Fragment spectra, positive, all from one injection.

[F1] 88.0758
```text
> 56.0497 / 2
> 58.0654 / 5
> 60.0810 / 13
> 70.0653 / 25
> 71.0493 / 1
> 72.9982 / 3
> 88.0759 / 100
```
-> Likely formula C4H9NO ([M+H]+, ion C4H10NO+). (p = 0.79). Elutes at 759 s.
Peak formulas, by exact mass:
88.0759 precursor
71.0493 C4H7O+ (loss of NH3)
70.0653 C4H8N+ (loss of H2O)
60.0810 C3H10N+ (loss of CO)
58.0654 C3H8N+ (loss of CH2O)
56.0497 C3H6N+ (loss of CH4O)
Ranked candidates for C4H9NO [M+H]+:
2-methylazetidin-2-ol, CC1(O)CCN1, p=4%
3-aminobut-3-en-2-ol, C=C(N)C(C)O, p=4%
1-imino-2-methylpropan-2-ol, CC(C)(O)C=N, p=3%
not listed, p=89%

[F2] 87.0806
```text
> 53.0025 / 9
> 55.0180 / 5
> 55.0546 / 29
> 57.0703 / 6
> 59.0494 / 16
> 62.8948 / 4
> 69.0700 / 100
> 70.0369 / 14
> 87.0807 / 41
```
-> Likely formula C5H10O ([M+H]+, ion C5H11O+). (p = 1.00). Elutes at 759 s.
Peak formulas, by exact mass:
87.0807 precursor
69.0700 C5H9+ (loss of H2O)
59.0494 C3H7O+ (loss of C2H4)
57.0703 C4H9+ (loss of CH2O)
55.0546 C4H7+ (loss of CH4O)
Ranked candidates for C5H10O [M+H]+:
Pentanal, CCCCC=O, p=37%
Isovaleraldehyde, CC(C)CC=O, p=7%
2-methylbutanal, CCC(C)C=O, p=6%
2-methyl-3-buten-2-ol, C=CC(C)(C)O, p=5%
not listed, p=45%

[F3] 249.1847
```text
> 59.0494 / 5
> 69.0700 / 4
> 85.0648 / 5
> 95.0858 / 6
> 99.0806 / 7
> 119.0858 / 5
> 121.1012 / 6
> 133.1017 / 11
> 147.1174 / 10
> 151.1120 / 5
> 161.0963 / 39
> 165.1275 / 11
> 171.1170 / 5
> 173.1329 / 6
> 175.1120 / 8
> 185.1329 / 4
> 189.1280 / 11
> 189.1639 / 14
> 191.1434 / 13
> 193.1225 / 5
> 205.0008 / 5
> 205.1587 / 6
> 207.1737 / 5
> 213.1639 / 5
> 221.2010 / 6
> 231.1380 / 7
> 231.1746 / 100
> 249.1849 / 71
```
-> Likely formula C16H24O2 ([M+H]+, ion C16H25O2+). (p = 0.79). Elutes at 763 s.
Peak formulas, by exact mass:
249.1849 precursor
231.1746 C16H23O+ (loss of H2O)
213.1639 C16H21+ (loss of 2 H2O)
207.1737 C14H23O+ (loss of C2H2O)
205.1587 C14H21O+ (loss of C2H4O)
193.1225 C12H17O2+ (loss of C4H8)
191.1434 C13H19O+ (loss of C3H6O)
189.1639 C14H21+ (loss of C2H4O2)
189.1280 C13H17O+ (loss of C3H8O)
185.1329 C14H17+ (loss of C2H8O2)
175.1120 C12H15O+ (loss of C4H10O)
173.1329 C13H17+ (loss of C3H8O2)
171.1170 C13H15+ (loss of C3H10O2)
165.1275 C11H17O+ (loss of C5H8O)
161.0963 C11H13O+ (loss of C5H12O)
151.1120 C10H15O+ (loss of C6H10O)
147.1174 C11H15+
133.1017 C10H13+
121.1012 C9H13+
119.0858 C9H11+
99.0806 C6H11O+
95.0858 C7H11+
85.0648 C5H9O+
69.0700 C5H9+
59.0494 C3H7O+

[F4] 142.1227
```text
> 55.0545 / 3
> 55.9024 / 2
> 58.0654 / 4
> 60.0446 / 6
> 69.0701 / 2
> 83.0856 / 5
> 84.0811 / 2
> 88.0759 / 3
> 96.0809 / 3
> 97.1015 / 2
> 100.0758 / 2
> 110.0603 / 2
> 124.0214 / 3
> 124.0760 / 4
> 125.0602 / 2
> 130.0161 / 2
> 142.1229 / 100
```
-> Composition C8H16NO+; not identified further. (p = 0.96). Elutes at 765 s.
Peak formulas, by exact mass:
142.1229 precursor
100.0758 C5H10NO+ (loss of C3H6)
97.1015 C7H13+ (loss of CH3NO)
96.0809 C6H10N+ (loss of C2H6O)
88.0759 C4H10NO+ (loss of C4H6)
84.0811 C5H10N+ (loss of C3H6O)
83.0856 C6H11+ (loss of C2H5NO)
69.0701 C5H9+ (loss of C3H7NO)
60.0446 C2H6NO+ (loss of C6H10)
58.0654 C3H8N+ (loss of C5H8O)
55.0545 C4H7+ (loss of C4H9NO)
Ranked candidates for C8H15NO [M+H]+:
N-Cyclohexylacetamide, CC(=O)NC1CCCCC1, p=34%
2,4,4,6-tetramethyl-5,6-dihydro-1,3-oxazine, CC1=NC(C)(C)CC(C)O1, p=3%
not listed, p=63%

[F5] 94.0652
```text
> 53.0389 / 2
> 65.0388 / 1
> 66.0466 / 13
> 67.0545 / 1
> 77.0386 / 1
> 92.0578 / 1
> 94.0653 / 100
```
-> Composition C6H8N+; not identified further. (p = 1.00). Elutes at 766 s.
Peak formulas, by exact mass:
77.0386 C6H5+ (loss of NH3)
67.0545 C5H7+ (loss of HCN)
65.0388 C5H5+ (loss of CH3N)
53.0389 C4H5+ (loss of C2H3N)

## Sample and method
MS platform: Q Exactive HF
Preparation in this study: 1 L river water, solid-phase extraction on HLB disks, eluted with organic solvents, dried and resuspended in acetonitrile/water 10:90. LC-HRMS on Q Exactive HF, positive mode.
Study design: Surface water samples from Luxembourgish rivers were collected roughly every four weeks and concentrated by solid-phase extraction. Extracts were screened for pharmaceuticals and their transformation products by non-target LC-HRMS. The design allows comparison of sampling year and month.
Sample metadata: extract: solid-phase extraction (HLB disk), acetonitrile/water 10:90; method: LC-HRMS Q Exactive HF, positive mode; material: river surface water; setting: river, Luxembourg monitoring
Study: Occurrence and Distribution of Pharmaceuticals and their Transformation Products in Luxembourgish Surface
